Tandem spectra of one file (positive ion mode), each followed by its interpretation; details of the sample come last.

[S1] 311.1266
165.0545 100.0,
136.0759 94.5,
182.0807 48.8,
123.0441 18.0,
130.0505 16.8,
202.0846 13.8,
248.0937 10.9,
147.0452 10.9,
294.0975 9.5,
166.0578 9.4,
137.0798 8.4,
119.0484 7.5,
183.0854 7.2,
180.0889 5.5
C14H18N2O6, seen as [M+H]+. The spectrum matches Glutamyltyrosine, NC(CCC(=O)NC(Cc1ccc(O)cc1)C(=O)O)C(=O)O (MSI level 2). (Organic acids and derivatives > Carboxylic acids and derivatives). RT 4.8 min.
Peaks:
- 119.0484 C8H7O+
- 123.0441 C7H7O2+
- 130.0505 C5H8NO3+
- 136.0759 C8H10NO+ tyrosine immonium
- 165.0545 C9H9O3+
- 182.0807 C9H12NO3+
- 202.0846 C12H12NO2+
- 294.0975 C14H16NO6+ (NH3 lost)

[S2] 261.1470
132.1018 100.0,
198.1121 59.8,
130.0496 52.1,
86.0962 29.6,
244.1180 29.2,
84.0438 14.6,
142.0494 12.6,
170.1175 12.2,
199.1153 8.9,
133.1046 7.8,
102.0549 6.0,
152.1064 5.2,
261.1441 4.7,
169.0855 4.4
Level 2: gamma-Glutamylleucine | C11H20N2O5 | [M+H]+ | CC(C)CC(NC(=O)CCC(N)C(=O)O)C(=O)O No standard was run, so an isomer is possible. Compound class: Organic acids and derivatives > Carboxylic acids and derivatives. RT 6.5 min.
Peaks:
- 84.0438 C4H6NO+
- 86.0962 C5H12N+
- 102.0549 C4H8NO2+
- 130.0496 C5H8NO3+
- 132.1018 C6H14NO2+
- 142.0494 C6H8NO3+
- 152.1064 C9H14NO+
- 169.0855 C9H13O3+ (C2H8N2O2 lost)
- 170.1175 C9H16NO2+ (C2H5NO3 lost)
- 198.1121 C10H16NO3+ (CH5NO2 lost)
- 244.1180 C11H18NO5+ (NH3 lost)
- 261.1441 C11H21N2O5+ (precursor)

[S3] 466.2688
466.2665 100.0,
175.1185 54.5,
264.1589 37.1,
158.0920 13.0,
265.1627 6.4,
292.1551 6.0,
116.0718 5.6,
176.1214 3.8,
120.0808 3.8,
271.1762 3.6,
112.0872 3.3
C22H36N5O6+; most likely C22H35N5O6 as [M+H]+. No structure assigned. Class: Polypeptides. RT 9.7 min.
Structure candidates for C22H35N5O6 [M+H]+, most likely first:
- CCC(C)C(NC(=O)C(O)CCc1ccc(O)cc1)C(=O)NC(CCCN=C(N)N)C(=O)O (in silico) 0.07
- CC(C)CC(NC(=O)C(O)CCc1ccc(O)cc1)C(=O)NC(CCCN=C(N)N)C(=O)O (in silico) 0.03
- none of these 0.90
Peaks:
- 112.0872 C5H10N3+
- 116.0718 C5H10NO2+
- 120.0808 C8H10N+
- 158.0920 C6H12N3O2+
- 175.1185 C6H15N4O2+
- 264.1589 C15H22NO3+
- 271.1762 C12H23N4O3+
- 292.1551 C16H22NO4+
- 466.2665 C22H36N5O6+ (precursor)

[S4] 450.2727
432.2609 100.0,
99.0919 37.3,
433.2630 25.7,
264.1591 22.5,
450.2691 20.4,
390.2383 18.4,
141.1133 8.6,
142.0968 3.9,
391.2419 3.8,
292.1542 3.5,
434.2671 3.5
C22H36N5O5+; most likely C22H35N5O5 as [M+H]+. No structure assigned. RT 10.2 min.
Structure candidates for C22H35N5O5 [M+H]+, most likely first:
- Nostosin A, CCC(C)C(NC(=O)C(O)CCc1ccc(O)cc1)C(=O)NC(C=O)CCCNC(=N)N 0.15
- CCC(C)C(NC(=O)C(O)CCc1ccc(O)cc1)C(=O)NC1CCCN(C(=N)N)C1O 0.12
- none of these 0.73
Peaks:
- 99.0919 C5H11N2+
- 141.1133 C6H13N4+
- 264.1591 C15H22NO3+
- 390.2383 C21H32N3O4+ (CH4N2O lost)
- 432.2609 C22H34N5O4+ (H2O lost)
- 450.2691 C22H36N5O5+ (precursor)

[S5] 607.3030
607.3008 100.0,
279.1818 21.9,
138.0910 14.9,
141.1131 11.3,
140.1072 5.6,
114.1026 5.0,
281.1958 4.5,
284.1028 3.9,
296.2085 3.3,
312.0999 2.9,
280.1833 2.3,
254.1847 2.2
Ion formula C29H44ClN6O6+; adduct and structure open. Class: Carboxylic acids and derivatives. RT 10.6 min.
Peaks:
- 114.1026 C5H12N3+
- 138.0910 C8H12NO+
- 140.1072 C8H14NO+
- 141.1131 C6H13N4+
- 254.1847 C13H24N3O2+
- 607.3008 C29H44ClN6O6+ (precursor)

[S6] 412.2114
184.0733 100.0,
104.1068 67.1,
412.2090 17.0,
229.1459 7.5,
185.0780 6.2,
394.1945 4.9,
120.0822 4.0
C17H35NO8P+; most likely C17H34NO8P as [M+H]+. No structure assigned. Class: Glycerophospholipids. RT 11.2 min.
Peaks:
- 104.1068 C5H14NO+
- 184.0733 C5H15NO4P+
- 394.1945 C17H33NO7P+ (H2O lost)
- 412.2090 C17H35NO8P+ (precursor)

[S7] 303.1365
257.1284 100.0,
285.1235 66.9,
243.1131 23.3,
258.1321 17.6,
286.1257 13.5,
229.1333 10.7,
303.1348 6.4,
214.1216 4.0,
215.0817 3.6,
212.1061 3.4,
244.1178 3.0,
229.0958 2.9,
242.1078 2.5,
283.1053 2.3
C16H19N2O4+; most likely C16H18N2O4 as [M+H]+. No structure assigned. RT 14.8 min.
Structure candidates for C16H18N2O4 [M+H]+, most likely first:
- C=CC1=C(C)C(=CC2=C(C)C(CCC(=O)O)C(=O)N2)NC1=O 0.38
- C=CC1=C(C)C(=O)NC1=CC1=C(C)C(CCC(=O)O)C(=O)N1 0.35
- none of these 0.27
Peaks:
- 229.1333 C14H17N2O+ (C2H2O3 lost)
- 243.1131 C14H15N2O2+ (C2H4O2 lost)
- 257.1284 C15H17N2O2+ (CH2O2 lost)
- 285.1235 C16H17N2O3+ (H2O lost)
- 303.1348 C16H19N2O4+ (precursor)

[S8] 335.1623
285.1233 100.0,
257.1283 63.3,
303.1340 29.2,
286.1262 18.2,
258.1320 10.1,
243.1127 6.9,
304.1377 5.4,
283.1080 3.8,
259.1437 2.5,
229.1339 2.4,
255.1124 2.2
C17H23N2O5+; most likely C17H22N2O5 as [M+H]+. No structure assigned. RT 14.8 min.
Peaks:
- 243.1127 C14H15N2O2+ (C3H8O3 lost)
- 257.1283 C15H17N2O2+ (C2H6O3 lost)
- 285.1233 C16H17N2O3+ (CH6O2 lost)
- 303.1340 C16H19N2O4+ (CH4O lost)

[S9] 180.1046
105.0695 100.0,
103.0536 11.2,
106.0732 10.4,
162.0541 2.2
Ion formula C10H14NO2+; adduct and structure open. RT 15.6 min.
Peaks:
- 103.0536 C8H7+ (C2H7NO2 lost)
- 105.0695 C8H9+ (C2H5NO2 lost)

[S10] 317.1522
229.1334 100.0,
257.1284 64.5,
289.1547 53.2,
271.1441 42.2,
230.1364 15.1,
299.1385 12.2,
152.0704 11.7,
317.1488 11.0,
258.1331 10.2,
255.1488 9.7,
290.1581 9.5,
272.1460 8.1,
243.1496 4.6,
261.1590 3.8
C17H21N2O4+; most likely C17H20N2O4 as [M+H]+. No structure assigned. RT 16.1 min.
Peaks:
- 152.0704 C8H10NO2+
- 229.1334 C14H17N2O+ (C3H4O3 lost)
- 243.1496 C15H19N2O+ (C2H2O3 lost)
- 255.1488 C16H19N2O+ (CH2O3 lost)
- 257.1284 C15H17N2O2+ (C2H4O2 lost)
- 271.1441 C16H19N2O2+ (CH2O2 lost)
- 289.1547 C16H21N2O3+ (CO lost)
- 299.1385 C17H19N2O3+ (H2O lost)
- 317.1488 C17H21N2O4+ (precursor)

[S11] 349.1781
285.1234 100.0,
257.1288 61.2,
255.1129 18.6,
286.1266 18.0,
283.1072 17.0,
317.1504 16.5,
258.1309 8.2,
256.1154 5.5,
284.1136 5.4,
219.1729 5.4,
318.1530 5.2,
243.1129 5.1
C18H25N2O5+; most likely C18H24N2O5 as [M+H]+. No structure assigned. RT 16.4 min.
Peaks:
- 219.1729 C15H23O+
- 243.1129 C14H15N2O2+
- 255.1129 C15H15N2O2+ (C3H10O3 lost)
- 257.1288 C15H17N2O2+ (C3H8O3 lost)
- 283.1072 C16H15N2O3+ (C2H10O2 lost)
- 285.1234 C16H17N2O3+ (C2H8O2 lost)
- 317.1504 C17H21N2O4+ (CH4O lost)

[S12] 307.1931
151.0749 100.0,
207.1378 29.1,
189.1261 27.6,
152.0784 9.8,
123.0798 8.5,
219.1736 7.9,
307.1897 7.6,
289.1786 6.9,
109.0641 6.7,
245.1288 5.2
Ion formula C18H27O4+; adduct and structure open. RT 17.1 min.
Peaks:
- 109.0641 C7H9O+
- 123.0798 C8H11O+
- 151.0749 C9H11O2+
- 189.1261 C13H17O+
- 207.1378 C13H19O2+
- 219.1736 C15H23O+ (C3H4O3 lost)
- 289.1786 C18H25O3+ (H2O lost)
- 307.1897 C18H27O4+ (precursor)

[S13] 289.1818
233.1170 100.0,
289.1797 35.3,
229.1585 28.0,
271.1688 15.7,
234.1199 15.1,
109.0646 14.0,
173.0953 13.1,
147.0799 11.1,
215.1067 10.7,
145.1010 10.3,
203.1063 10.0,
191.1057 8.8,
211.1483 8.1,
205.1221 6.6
Ion formula C18H25O3+; adduct and structure open. RT 17.7 min.
Peaks:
- 109.0646 C7H9O+
- 145.1010 C11H13+
- 147.0799 C10H11O+
- 173.0953 C12H13O+
- 191.1057 C12H15O2+ (C6H10O lost)
- 203.1063 C13H15O2+ (C5H10O lost)
- 205.1221 C13H17O2+ (C5H8O lost)
- 211.1483 C16H19+ (C2H6O3 lost)
- 215.1067 C14H15O2+ (C4H10O lost)
- 229.1585 C16H21O+ (C2H4O2 lost)
- 233.1170 C14H17O3+ (C4H8 lost)
- 271.1688 C18H23O2+ (H2O lost)
- 289.1797 C18H25O3+ (precursor)

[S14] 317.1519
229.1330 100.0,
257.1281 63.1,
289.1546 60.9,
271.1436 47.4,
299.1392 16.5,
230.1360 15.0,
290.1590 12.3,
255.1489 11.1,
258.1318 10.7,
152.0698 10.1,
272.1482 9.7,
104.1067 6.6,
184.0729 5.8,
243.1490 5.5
C17H21N2O4+; most likely C17H20N2O4 as [M+H]+. No structure assigned. RT 18.2 min.
Peaks:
- 104.1067 C5H14NO+
- 152.0698 C8H10NO2+
- 229.1330 C14H17N2O+ (C3H4O3 lost)
- 243.1490 C15H19N2O+ (C2H2O3 lost)
- 255.1489 C16H19N2O+ (CH2O3 lost)
- 257.1281 C15H17N2O2+ (C2H4O2 lost)
- 271.1436 C16H19N2O2+ (CH2O2 lost)
- 289.1546 C16H21N2O3+ (CO lost)
- 299.1392 C17H19N2O3+ (H2O lost)

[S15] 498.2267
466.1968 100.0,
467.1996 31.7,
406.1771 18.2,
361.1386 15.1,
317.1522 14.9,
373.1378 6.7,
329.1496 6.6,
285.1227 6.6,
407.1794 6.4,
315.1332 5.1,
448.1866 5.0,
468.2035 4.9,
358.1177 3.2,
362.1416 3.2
C26H32N3O7+; most likely C26H31N3O7 as [M+H]+. No structure assigned. RT 18.4 min.
Peaks:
- 285.1227 C16H17N2O3+
- 315.1332 C17H19N2O4+
- 317.1522 C22H21O2+
- 329.1496 C18H21N2O4+
- 361.1386 C18H21N2O6+
- 373.1378 C19H21N2O6+
- 406.1771 C23H24N3O4+ (C3H8O3 lost)
- 448.1866 C25H26N3O5+ (CH6O2 lost)
- 466.1968 C25H28N3O6+ (CH4O lost)

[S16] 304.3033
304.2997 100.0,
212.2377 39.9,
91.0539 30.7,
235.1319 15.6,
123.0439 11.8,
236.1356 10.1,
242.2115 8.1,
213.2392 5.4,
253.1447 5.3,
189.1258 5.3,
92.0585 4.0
Ion formula C21H38N+; adduct and structure open. Class: Benzene and substituted derivatives. RT 18.5 min.
Peaks:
- 91.0539 C7H7+
- 212.2377 C14H30N+ (C7H8 lost)
- 304.2997 C21H38N+ (precursor)

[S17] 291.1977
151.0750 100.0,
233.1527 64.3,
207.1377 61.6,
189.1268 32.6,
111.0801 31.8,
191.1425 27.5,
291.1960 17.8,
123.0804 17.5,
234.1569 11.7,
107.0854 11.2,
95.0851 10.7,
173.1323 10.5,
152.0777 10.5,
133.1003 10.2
Ion formula C18H27O3+; adduct and structure open. RT 18.7 min.
Peaks:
- 95.0851 C7H11+
- 107.0854 C8H11+
- 111.0801 C7H11O+
- 123.0804 C8H11O+
- 133.1003 C10H13+
- 151.0750 C9H11O2+
- 173.1323 C13H17+
- 189.1268 C13H17O+
- 191.1425 C13H19O+
- 207.1377 C13H19O2+ (C5H8O lost)
- 233.1527 C15H21O2+ (C3H6O lost)
- 291.1960 C18H27O3+ (precursor)

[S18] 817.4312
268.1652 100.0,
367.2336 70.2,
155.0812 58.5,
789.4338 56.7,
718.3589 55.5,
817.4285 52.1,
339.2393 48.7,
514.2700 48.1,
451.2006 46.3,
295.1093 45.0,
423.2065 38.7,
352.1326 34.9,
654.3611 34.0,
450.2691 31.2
C39H61N8O9S+; most likely C39H60N8O9S as [M+H]+. No structure assigned. Class: Carboxylic acids and derivatives. RT 18.9 min.
Peaks:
- 155.0812 C7H11N2O2+
- 268.1652 C13H22N3O3+
- 718.3589 C34H52N7O8S+ (C5H9NO lost)
- 789.4338 C38H61N8O8S+ (CO lost)
- 817.4285 C39H61N8O9S+ (precursor)

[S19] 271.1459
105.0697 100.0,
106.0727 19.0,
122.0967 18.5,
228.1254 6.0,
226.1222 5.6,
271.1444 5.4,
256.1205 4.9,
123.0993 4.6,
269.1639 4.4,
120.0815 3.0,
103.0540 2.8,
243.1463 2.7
Ion formula probably C16H19N2O2+. RT 19.2 min.
Peaks:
- 105.0697 C8H9+
- 122.0967 C8H12N+
- 226.1222 C15H16NO+ (CH3NO lost)
- 271.1444 C16H19N2O2+ (precursor)

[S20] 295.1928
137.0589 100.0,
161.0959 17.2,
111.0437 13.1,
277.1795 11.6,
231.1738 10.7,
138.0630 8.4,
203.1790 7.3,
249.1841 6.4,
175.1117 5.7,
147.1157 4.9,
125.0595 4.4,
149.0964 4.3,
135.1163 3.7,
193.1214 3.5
C17H27O4+; most likely C17H26O4 as [M+H]+. No structure assigned. RT 20.0 min.
Peaks:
- 111.0437 C6H7O2+
- 125.0595 C7H9O2+
- 137.0589 C8H9O2+
- 147.1157 C11H15+
- 149.0964 C10H13O+
- 161.0959 C11H13O+
- 175.1117 C12H15O+
- 203.1790 C15H23+ (C2H4O4 lost)
- 231.1738 C16H23O+ (CH2O2 + H2O lost)
- 249.1841 C16H25O2+ (CH2O2 lost)
- 277.1795 C17H25O3+ (H2O lost)

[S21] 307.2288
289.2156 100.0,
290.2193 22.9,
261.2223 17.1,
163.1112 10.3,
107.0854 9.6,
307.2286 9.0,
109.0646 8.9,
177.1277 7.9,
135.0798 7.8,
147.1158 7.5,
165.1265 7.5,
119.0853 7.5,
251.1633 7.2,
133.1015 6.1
Ion formula C19H31O3+; adduct and structure open. RT 20.0 min.
Peaks:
- 107.0854 C8H11+
- 109.0646 C7H9O+
- 119.0853 C9H11+
- 133.1015 C10H13+
- 135.0798 C9H11O+
- 147.1158 C11H15+
- 163.1112 C11H15O+
- 165.1265 C11H17O+
- 177.1277 C12H17O+
- 251.1633 C15H23O3+ (C4H8 lost)
- 261.2223 C18H29O+ (CH2O2 lost)
- 289.2156 C19H29O2+ (H2O lost)
- 307.2286 C19H31O3+ (precursor)

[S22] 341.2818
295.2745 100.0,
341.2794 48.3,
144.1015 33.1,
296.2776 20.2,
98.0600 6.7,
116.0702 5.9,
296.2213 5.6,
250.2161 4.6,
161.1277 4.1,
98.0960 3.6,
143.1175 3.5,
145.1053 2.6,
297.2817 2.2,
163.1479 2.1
C19H37N2O3+; most likely C19H36N2O3 as [M+H]+. No structure assigned. RT 20.2 min.
Peaks:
- 98.0600 C5H8NO+
- 116.0702 C5H10NO2+
- 144.1015 C7H14NO2+
- 161.1277 C7H17N2O2+
- 250.2161 C16H28NO+ (C3H9NO2 lost)
- 295.2745 C18H35N2O+ (CH2O2 lost)
- 296.2213 C17H30NO3+ (C2H7N lost)
- 341.2794 C19H37N2O3+ (precursor)

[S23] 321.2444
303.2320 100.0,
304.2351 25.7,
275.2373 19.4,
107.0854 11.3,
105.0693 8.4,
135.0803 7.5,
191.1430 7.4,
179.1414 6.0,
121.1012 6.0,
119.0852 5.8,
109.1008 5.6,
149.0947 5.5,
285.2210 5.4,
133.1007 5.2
C20H33O3+; most likely C20H32O3 as [M+H]+. No structure assigned. RT 20.7 min.
Peaks:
- 105.0693 C8H9+
- 107.0854 C8H11+
- 109.1008 C8H13+
- 119.0852 C9H11+
- 121.1012 C9H13+
- 133.1007 C10H13+
- 135.0803 C9H11O+
- 149.0947 C10H13O+
- 179.1414 C12H19O+
- 191.1430 C13H19O+
- 275.2373 C19H31O+ (CH2O2 lost)
- 285.2210 C20H29O+ (2 H2O lost)
- 303.2320 C20H31O2+ (H2O lost)

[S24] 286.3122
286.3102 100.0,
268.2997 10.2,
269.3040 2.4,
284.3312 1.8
C18H40NO+; most likely C18H39NO as [M+H]+. No structure assigned. RT 20.8 min.
Structure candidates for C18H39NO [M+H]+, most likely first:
- 1-(pentadecylamino)propan-2-ol, CCCCCCCCCCCCCCCNCC(C)O 0.26
- none of these 0.74
Peaks:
- 268.2997 C18H38N+ (H2O lost)
- 286.3102 C18H40NO+ (precursor)

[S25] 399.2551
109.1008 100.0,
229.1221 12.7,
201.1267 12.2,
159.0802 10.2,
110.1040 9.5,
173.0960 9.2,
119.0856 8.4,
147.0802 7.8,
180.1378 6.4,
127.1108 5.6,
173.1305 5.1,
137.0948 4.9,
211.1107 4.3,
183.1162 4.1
C25H35O4+; most likely C25H34O4 as [M+H]+. No structure assigned. Class: Prenol lipids. RT 21.4 min.
Structure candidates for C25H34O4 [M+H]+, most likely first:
- Apo-12a(2)-fucoxanthinal, CC(C=O)=CC=CC=C(C)C=CC=C(C)C(=O)CC12OC1(C)CC(O)CC2(C)C 0.30
- CC(C=O)=CC=CC=C(C)C=CC=C(C)C(O)=CC(=O)C1(C)CC(O)CC1(C)C 0.17
- none of these 0.53
Peaks:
- 109.1008 C8H13+
- 119.0856 C9H11+
- 127.1108 C8H15O+
- 137.0948 C9H13O+
- 147.0802 C10H11O+
- 159.0802 C11H11O+
- 173.0960 C12H13O+
- 173.1305 C13H17+
- 183.1162 C14H15+
- 201.1267 C14H17O+
- 211.1107 C15H15O+
- 229.1221 C15H17O2+

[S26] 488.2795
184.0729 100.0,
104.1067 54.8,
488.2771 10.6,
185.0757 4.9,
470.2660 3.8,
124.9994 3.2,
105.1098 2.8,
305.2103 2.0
Fragments are those of a lysophosphatidylcholine. Mass fits LPC 16:4, C24H42NO7P, as [M+H]+. RT 21.8 min.
Peaks:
- 104.1067 C5H14NO+
- 184.0729 C5H15NO4P+
- 488.2771 C24H43NO7P+ (precursor)

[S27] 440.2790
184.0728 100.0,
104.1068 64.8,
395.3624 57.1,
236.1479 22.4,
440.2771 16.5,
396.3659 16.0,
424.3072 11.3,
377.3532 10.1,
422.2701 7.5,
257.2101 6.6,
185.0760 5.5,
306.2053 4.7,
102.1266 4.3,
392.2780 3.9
lysophosphatidylcholine; LPC 12:0; C20H42NO7P; [M+H]+. RT 21.9 min.
Peaks:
- 102.1266 C6H16N+
- 104.1068 C5H14NO+
- 184.0728 C5H15NO4P+
- 257.2101 C15H29O3+
- 306.2053 C18H28NO3+
- 440.2771 C20H43NO7P+ (precursor)

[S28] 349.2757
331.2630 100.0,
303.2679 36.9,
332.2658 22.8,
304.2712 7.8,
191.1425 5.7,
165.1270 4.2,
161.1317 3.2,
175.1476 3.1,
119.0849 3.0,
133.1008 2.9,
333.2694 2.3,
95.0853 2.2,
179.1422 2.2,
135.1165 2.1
Ion formula C22H37O3+; adduct and structure open. RT 22.3 min.
Peaks:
- 165.1270 C11H17O+
- 191.1425 C13H19O+
- 303.2679 C21H35O+ (CH2O2 lost)
- 331.2630 C22H35O2+ (H2O lost)

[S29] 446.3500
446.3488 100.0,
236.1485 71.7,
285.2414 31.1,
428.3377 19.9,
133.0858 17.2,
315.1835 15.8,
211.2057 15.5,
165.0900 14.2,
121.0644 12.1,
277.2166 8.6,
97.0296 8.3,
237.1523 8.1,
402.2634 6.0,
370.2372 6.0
Ion formula probably C24H48NO6+. RT 23.4 min.
Peaks:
- 97.0296 C5H5O2+
- 121.0644 C8H9O+
- 165.0900 C10H13O2+
- 211.2057 C14H27O+
- 236.1485 C10H22NO5+
- 285.2414 C17H33O3+
- 428.3377 C24H46NO5+ (H2O lost)
- 446.3488 C24H48NO6+ (precursor)

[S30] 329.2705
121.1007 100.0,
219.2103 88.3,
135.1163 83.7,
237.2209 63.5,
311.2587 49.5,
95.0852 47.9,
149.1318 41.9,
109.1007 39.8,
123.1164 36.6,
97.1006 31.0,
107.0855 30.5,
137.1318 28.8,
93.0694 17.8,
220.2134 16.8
C19H37O4+; most likely C19H36O4 as [M+H]+. No structure assigned. Class: Glycerolipids. RT 24.1 min.
Peaks:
- 93.0694 C7H9+
- 95.0852 C7H11+
- 97.1006 C7H13+
- 107.0855 C8H11+
- 109.1007 C8H13+
- 121.1007 C9H13+
- 123.1164 C9H15+
- 135.1163 C10H15+
- 137.1318 C10H17+
- 149.1318 C11H17+
- 219.2103 C16H27+
- 237.2209 C16H29O+ (C3H8O3 lost)
- 311.2587 C19H35O3+ (H2O lost)

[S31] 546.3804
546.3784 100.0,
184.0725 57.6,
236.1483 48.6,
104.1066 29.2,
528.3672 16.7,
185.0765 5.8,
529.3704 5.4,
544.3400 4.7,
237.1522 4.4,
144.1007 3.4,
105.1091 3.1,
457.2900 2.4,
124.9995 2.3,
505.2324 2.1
Fragments are those of a lyso-DGTS or lyso-DGTA betaine lipid. Mass fits LDGTS 22:6, C32H51NO6, as [M+H]+. RT 24.4 min.
Peaks:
- 144.1007 C7H14NO2+
- 236.1483 C10H22NO5+
- 457.2900 C28H41O5+ (C4H11NO lost)
- 528.3672 C32H50NO5+ (H2O lost)
- 546.3784 C32H52NO6+ (precursor)

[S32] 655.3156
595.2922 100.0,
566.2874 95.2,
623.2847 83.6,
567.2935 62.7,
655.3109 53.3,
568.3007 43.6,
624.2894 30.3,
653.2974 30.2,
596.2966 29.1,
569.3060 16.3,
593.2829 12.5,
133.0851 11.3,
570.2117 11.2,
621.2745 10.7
C37H43N4O7+; most likely C37H42N4O7 as [M+H]+. No structure assigned. Class: Tetrapyrroles and derivatives. RT 24.6 min.
Structure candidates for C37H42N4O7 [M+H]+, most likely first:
- C=Cc1c2[nH]c(c1C)C=C1NC(=C(C(=O)C(=O)OC)c3[nH]c(c(C)c3C(=O)OC)C=c3[nH]c(c(C)c3CC)=C2)C(CCC(=O)OC)C1C 0.19
- C=Cc1c(C)c2cc3[nH]c(cc4nc(c(CC(=O)OC)c5nc(cc1[nH]2)C(C)=C5C(=O)OC)C(CCC(=O)OC)C4C)c(C)c3CCO 0.14
- CCC1c2cc3[nH]c4c(c3C)C(=O)C(C(=O)OC)c4c3nc(cc4[nH]c(cc(n2)C1C)c(C(C)=O)c4C)C(C)C3CCC(=O)OCCO 0.03
- none of these 0.64
Peaks:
- 567.2935 C34H39N4O4+ (C3H4O3 lost)
- 595.2922 C35H39N4O5+ (C2H4O2 lost)
- 621.2745 C36H37N4O6+ (CH6O lost)
- 623.2847 C36H39N4O6+ (CH4O lost)
- 655.3109 C37H43N4O7+ (precursor)

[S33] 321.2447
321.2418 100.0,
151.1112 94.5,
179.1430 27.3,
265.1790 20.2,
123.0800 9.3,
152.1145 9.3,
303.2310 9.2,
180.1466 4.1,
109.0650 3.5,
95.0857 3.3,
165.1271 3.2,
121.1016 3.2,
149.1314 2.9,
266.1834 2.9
Ion formula C20H33O3+; adduct and structure open. RT 24.7 min.
Peaks:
- 123.0800 C8H11O+
- 151.1112 C10H15O+
- 179.1430 C12H19O+
- 265.1790 C16H25O3+ (C4H8 lost)
- 303.2310 C20H31O2+ (H2O lost)
- 321.2418 C20H33O3+ (precursor)

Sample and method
Source given for the study: freshwater phytoplankton environmental sample
MS platform: impact
Extract: 75% methanol in water
Setting: eutrophic fishpond
Method: C18 reversed-phase, ESI positive, Bruker Impact HD QTOF
Material: plankton net biomass from pond surface water
Data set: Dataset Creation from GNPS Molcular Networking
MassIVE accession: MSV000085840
